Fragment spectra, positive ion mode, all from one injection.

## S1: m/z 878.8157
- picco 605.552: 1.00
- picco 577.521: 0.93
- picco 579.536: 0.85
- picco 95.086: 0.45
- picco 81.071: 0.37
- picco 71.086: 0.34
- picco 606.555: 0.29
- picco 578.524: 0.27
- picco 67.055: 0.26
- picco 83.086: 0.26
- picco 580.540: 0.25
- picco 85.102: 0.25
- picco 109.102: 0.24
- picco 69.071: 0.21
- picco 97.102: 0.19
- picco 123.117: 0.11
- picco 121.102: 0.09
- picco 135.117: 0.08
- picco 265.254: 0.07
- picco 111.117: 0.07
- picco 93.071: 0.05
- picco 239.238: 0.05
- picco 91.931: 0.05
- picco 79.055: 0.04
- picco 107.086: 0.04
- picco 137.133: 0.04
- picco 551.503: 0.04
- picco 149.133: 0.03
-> The ion is C55H108NO6+. Class: Glycerolipids. Confidence 0.99. RT = 17.1 min.
Annotated peaks: 67.055 C5H7+ | 69.071 C5H9+ | 71.086 C5H11+ | 79.055 C6H7+ | 81.071 C6H9+ | 83.086 C6H11+ | 85.102 C6H13+ | 93.071 C7H9+ | 95.086 C7H11+ | 97.102 C7H13+ | 107.086 C8H11+ | 109.102 C8H13+ | 111.117 C8H15+ | 121.102 C9H13+ | 123.117 C9H15+ | 135.117 C10H15+ | 239.238 C16H31O+ | 265.254 C18H33O+ | 577.521 C37H69O4+ | 579.536 C37H71O4+ | 605.552 C39H73O4+

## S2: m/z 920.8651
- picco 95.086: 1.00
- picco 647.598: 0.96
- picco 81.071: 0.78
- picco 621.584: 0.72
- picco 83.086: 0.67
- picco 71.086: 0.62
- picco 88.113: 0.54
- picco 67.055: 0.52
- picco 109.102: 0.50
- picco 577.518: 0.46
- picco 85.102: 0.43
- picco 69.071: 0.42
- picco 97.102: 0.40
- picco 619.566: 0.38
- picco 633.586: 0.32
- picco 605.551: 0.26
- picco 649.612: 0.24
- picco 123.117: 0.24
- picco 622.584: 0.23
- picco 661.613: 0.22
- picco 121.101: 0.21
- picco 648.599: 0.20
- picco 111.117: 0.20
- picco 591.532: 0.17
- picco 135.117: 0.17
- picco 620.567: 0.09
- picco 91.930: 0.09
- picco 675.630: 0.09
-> The ion is C58H114NO6+. Class: Glycerolipids. Confidence 0.99. RT = 17.5 min.
Annotated peaks: 67.055 C5H7+ | 69.071 C5H9+ | 71.086 C5H11+ | 81.071 C6H9+ | 83.086 C6H11+ | 85.102 C6H13+ | 95.086 C7H11+ | 97.102 C7H13+ | 109.102 C8H13+ | 111.117 C8H15+ | 121.101 C9H13+ | 123.117 C9H15+ | 135.117 C10H15+ | 577.518 C37H69O4+ | 605.551 C39H73O4+ | 619.566 C40H75O4+ | 621.584 C40H77O4+ | 633.586 C41H77O4+ | 647.598 C42H79O4+ | 649.612 C42H81O4+ | 661.613 C43H81O4+ | 675.630 C44H83O4+

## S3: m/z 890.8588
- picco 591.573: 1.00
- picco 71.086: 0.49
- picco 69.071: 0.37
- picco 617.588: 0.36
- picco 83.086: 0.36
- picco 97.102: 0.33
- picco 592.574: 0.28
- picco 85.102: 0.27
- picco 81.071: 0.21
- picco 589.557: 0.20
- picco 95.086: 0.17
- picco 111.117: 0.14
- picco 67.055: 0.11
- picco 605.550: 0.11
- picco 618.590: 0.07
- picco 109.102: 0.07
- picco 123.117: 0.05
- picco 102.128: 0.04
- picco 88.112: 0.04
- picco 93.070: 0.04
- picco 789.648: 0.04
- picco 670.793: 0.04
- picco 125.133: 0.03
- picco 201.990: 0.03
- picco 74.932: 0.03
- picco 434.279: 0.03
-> Tentative composition C57H112NO5+. RT = 17.5 min.
Annotated peaks: 67.055 C5H7+ | 69.071 C5H9+ | 71.086 C5H11+ | 81.071 C6H9+ | 83.086 C6H11+ | 85.102 C6H13+ | 93.070 C7H9+ | 95.086 C7H11+ | 97.102 C7H13+ | 109.102 C8H13+ | 111.117 C8H15+ | 123.117 C9H15+ | 589.557 C39H73O3+ | 591.573 C39H75O3+ | 605.550 C39H73O4+ | 617.588 C41H77O3+

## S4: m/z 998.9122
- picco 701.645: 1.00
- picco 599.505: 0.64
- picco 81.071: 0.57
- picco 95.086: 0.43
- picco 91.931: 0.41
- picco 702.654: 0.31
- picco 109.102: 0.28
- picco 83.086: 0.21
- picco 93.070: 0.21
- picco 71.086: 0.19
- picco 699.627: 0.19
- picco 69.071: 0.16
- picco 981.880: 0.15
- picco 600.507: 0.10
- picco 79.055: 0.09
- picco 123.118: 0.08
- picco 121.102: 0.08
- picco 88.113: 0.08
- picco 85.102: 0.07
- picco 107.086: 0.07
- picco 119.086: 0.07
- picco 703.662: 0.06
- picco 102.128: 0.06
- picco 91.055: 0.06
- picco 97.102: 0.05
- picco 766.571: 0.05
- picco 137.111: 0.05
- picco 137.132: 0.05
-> Lipid: TG 61:4 (C64H116O6, [M+NH4]+). RT = 17.6 min.
Annotated peaks: 69.071 C5H9+ | 71.086 C5H11+ | 79.055 C6H7+ | 81.071 C6H9+ | 83.086 C6H11+ | 85.102 C6H13+ | 88.113 C5H14N+ | 91.055 C7H7+ | 93.070 C7H9+ | 95.086 C7H11+ | 97.102 C7H13+ | 102.128 C6H16N+ | 107.086 C8H11+ | 109.102 C8H13+ | 119.086 C9H11+ | 121.102 C9H13+ | 123.118 C9H15+ | 137.132 C10H17+ | 599.505 C39H67O4+ | 699.627 C46H83O4+ | 701.645 C46H85O4+ | 703.662 C46H87O4+

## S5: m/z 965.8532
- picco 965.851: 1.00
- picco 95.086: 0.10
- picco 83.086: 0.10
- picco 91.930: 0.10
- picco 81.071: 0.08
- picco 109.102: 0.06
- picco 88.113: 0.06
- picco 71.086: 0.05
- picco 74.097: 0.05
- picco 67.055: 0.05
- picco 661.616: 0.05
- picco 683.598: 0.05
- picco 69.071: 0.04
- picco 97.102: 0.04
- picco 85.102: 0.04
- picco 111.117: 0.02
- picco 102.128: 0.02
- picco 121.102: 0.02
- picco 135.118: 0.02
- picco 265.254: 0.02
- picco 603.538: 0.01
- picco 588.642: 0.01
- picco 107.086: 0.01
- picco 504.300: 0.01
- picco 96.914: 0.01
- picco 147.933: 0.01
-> Tentative composition C61H114NaO6+. RT = 17.6 min.
Annotated peaks: 67.055 C5H7+ | 69.071 C5H9+ | 71.086 C5H11+ | 81.071 C6H9+ | 83.086 C6H11+ | 85.102 C6H13+ | 95.086 C7H11+ | 97.102 C7H13+ | 107.086 C8H11+ | 109.102 C8H13+ | 111.117 C8H15+ | 121.102 C9H13+ | 135.118 C10H15+ | 265.254 C18H33O+ | 965.851 precursor

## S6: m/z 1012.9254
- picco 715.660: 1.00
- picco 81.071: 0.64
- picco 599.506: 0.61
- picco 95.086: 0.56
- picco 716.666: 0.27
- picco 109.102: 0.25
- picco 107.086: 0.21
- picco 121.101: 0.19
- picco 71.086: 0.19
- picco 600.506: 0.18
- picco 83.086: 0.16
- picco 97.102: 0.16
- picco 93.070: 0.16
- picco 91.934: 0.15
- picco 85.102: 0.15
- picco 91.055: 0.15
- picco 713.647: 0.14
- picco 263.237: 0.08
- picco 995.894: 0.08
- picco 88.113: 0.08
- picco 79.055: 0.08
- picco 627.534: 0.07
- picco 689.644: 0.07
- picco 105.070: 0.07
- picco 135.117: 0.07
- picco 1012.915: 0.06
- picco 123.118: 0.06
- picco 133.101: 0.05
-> triacylglycerol; TG 62:4; C65H118O6; [M+NH4]+. RT = 17.7 min.
Annotated peaks: 71.086 C5H11+ | 79.055 C6H7+ | 81.071 C6H9+ | 83.086 C6H11+ | 85.102 C6H13+ | 88.113 C5H14N+ | 91.055 C7H7+ | 93.070 C7H9+ | 95.086 C7H11+ | 97.102 C7H13+ | 105.070 C8H9+ | 107.086 C8H11+ | 109.102 C8H13+ | 121.101 C9H13+ | 123.118 C9H15+ | 133.101 C10H13+ | 135.117 C10H15+ | 263.237 C18H31O+ | 599.506 C39H67O4+ | 627.534 C41H71O4+ | 689.644 C45H85O4+ | 713.647 C47H85O4+ | 715.660 C47H87O4+

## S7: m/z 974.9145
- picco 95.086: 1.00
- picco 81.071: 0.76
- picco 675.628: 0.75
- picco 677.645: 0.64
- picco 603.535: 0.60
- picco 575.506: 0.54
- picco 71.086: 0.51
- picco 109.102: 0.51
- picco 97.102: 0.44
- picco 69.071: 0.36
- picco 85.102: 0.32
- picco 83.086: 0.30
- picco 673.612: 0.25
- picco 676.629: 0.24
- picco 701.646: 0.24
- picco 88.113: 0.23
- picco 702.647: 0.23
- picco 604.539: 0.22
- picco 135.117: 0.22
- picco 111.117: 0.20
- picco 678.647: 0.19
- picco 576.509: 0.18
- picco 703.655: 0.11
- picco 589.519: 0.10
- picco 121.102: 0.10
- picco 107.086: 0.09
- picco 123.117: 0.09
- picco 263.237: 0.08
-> The ion is C62H120NO6+. Class: Glycerolipids. Confidence 0.99. RT = 17.8 min.
Annotated peaks: 69.071 C5H9+ | 71.086 C5H11+ | 81.071 C6H9+ | 83.086 C6H11+ | 85.102 C6H13+ | 95.086 C7H11+ | 97.102 C7H13+ | 107.086 C8H11+ | 109.102 C8H13+ | 111.117 C8H15+ | 121.102 C9H13+ | 123.117 C9H15+ | 135.117 C10H15+ | 263.237 C18H31O+ | 575.506 C37H67O4+ | 589.519 C38H69O4+ | 603.535 C39H71O4+ | 673.612 C44H81O4+ | 675.628 C44H83O4+ | 677.645 C44H85O4+ | 701.646 C46H85O4+ | 702.647 C45H84NO4+

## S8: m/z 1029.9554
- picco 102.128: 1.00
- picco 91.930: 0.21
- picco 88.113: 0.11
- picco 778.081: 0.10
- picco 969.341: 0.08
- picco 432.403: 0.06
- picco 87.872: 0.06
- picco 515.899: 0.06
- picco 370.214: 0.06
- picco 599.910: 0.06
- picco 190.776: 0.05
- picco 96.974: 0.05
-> The ion is C65H125N2O6+. This ion alone may not settle the call. Confidence 0.95. RT = 17.8 min.
Annotated peaks: 88.113 C5H14N+ | 102.128 C6H16N+

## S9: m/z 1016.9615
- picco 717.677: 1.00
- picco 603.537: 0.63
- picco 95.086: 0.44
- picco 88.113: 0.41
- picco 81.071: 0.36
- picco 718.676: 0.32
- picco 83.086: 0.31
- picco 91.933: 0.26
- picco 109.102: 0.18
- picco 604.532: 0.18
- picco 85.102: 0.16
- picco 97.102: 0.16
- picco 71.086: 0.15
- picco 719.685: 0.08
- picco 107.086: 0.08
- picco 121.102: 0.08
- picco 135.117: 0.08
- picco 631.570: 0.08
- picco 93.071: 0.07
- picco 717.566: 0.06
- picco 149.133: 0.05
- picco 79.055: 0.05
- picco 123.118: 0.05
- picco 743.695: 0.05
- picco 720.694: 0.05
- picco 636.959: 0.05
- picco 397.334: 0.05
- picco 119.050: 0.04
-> The ion is C65H126NO6+. Class: Glycerolipids. Confidence 0.94. RT = 18.1 min.
Annotated peaks: 71.086 C5H11+ | 79.055 C6H7+ | 81.071 C6H9+ | 83.086 C6H11+ | 85.102 C6H13+ | 93.071 C7H9+ | 95.086 C7H11+ | 97.102 C7H13+ | 107.086 C8H11+ | 109.102 C8H13+ | 119.050 C8H7O+ | 121.102 C9H13+ | 123.118 C9H15+ | 135.117 C10H15+ | 149.133 C11H17+ | 397.334 C24H45O4+ | 603.537 C39H71O4+ | 604.532 C38H70NO4+ | 631.570 C41H75O4+ | 717.677 C47H89O4+ | 718.676 C46H88NO4+ | 720.694 C46H90NO4+ | 743.695 C49H91O4+

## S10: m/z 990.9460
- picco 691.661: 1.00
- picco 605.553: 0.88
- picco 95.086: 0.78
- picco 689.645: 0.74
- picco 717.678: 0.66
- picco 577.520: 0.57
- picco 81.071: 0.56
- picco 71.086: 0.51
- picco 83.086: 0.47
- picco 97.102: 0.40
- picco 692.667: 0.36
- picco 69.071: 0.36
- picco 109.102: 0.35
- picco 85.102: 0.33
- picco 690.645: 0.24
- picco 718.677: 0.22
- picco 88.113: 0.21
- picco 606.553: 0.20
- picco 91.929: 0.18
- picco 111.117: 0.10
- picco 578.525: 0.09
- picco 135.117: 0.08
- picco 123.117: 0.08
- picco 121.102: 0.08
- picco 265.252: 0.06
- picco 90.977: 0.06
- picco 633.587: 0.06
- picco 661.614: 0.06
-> The ion is C63H124NO6+. Class: Glycerolipids. Confidence 0.99. RT = 18.1 min.
Annotated peaks: 69.071 C5H9+ | 71.086 C5H11+ | 81.071 C6H9+ | 83.086 C6H11+ | 85.102 C6H13+ | 95.086 C7H11+ | 97.102 C7H13+ | 109.102 C8H13+ | 111.117 C8H15+ | 121.102 C9H13+ | 123.117 C9H15+ | 135.117 C10H15+ | 265.252 C18H33O+ | 577.520 C37H69O4+ | 605.553 C39H73O4+ | 633.587 C41H77O4+ | 661.614 C43H81O4+ | 689.645 C45H85O4+ | 690.645 C44H84NO4+ | 691.661 C45H87O4+ | 717.678 C47H89O4+ | 718.677 C46H88NO4+

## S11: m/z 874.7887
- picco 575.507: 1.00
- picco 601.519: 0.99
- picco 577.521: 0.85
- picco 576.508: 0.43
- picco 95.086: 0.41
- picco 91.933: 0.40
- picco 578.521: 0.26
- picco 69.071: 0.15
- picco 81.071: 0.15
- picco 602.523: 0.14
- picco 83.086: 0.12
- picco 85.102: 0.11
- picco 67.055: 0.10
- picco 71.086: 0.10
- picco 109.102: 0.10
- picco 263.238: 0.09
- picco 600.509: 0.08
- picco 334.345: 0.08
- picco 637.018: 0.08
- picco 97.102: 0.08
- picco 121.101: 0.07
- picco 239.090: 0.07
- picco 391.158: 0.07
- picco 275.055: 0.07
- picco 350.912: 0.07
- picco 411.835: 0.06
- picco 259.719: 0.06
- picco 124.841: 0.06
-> The ion is C55H104NO6+. Class: Glycerolipids. Confidence 0.98. RT = 18.2 min.
Annotated peaks: 67.055 C5H7+ | 69.071 C5H9+ | 71.086 C5H11+ | 81.071 C6H9+ | 83.086 C6H11+ | 85.102 C6H13+ | 95.086 C7H11+ | 97.102 C7H13+ | 109.102 C8H13+ | 121.101 C9H13+ | 263.238 C18H31O+ | 575.507 C37H67O4+ | 577.521 C37H69O4+ | 601.519 C39H69O4+

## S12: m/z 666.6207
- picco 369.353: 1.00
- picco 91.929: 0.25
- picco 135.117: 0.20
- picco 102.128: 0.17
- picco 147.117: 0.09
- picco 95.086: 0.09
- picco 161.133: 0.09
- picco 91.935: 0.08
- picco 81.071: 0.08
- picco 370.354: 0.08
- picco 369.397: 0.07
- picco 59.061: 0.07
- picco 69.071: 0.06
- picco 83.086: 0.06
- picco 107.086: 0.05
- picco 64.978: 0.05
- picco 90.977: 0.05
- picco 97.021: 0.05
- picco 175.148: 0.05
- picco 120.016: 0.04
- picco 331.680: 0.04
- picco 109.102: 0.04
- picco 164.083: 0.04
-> The ion is C45H80NO2+. Confidence 0.93. RT = 18.6 min.
Annotated peaks: 69.071 C5H9+ | 81.071 C6H9+ | 83.086 C6H11+ | 95.086 C7H11+ | 107.086 C8H11+ | 135.117 C10H15+ | 147.117 C11H15+ | 161.133 C12H17+ | 175.148 C13H19+ | 369.353 C27H45+

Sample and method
MS platform: Q-Exactive
Preparation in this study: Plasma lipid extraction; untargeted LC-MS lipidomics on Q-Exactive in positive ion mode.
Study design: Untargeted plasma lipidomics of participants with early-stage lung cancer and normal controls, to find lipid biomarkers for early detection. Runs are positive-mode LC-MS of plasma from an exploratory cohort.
Run type: pooled QC
Title: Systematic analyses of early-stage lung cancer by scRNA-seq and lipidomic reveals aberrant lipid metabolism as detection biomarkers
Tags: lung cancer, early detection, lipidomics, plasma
